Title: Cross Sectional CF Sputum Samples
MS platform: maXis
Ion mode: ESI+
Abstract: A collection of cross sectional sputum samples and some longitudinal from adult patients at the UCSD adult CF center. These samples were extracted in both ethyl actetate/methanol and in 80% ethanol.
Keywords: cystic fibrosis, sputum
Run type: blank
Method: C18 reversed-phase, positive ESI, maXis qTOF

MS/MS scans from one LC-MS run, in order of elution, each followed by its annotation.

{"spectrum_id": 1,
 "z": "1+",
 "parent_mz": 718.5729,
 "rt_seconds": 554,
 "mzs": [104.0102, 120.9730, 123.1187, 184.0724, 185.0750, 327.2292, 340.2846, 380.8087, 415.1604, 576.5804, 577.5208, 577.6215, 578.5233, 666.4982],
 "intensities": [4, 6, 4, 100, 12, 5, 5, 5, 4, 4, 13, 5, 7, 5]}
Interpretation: Lipid: PC O-32:1 (C40H80NO7P, [M+H]+). Only the total of carbons and double bonds is known.

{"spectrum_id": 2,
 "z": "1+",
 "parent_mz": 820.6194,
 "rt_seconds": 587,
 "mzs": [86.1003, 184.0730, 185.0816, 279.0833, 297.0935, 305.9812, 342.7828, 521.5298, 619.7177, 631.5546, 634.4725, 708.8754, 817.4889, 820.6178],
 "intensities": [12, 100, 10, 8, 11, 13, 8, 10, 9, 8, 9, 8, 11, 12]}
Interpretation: [M+H]+ of PC O-40:6, C48H86NO7P (rule-based lipid annotation).

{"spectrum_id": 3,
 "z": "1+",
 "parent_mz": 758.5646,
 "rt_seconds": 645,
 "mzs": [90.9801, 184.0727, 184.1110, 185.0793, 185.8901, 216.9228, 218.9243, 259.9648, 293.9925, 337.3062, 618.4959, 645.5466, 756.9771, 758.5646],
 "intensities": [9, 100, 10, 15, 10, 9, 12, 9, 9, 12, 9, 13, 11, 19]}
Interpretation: phosphatidylcholine; PC 34:2; C42H80NO8P; [M+H]+.

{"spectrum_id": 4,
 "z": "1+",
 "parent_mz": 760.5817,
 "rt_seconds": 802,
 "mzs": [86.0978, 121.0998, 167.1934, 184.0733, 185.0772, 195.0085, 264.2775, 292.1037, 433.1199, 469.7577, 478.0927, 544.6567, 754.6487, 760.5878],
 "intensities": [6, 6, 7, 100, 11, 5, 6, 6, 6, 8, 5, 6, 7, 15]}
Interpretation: Level 3: PC 34:1 | C42H82NO8P | [M+H]+.
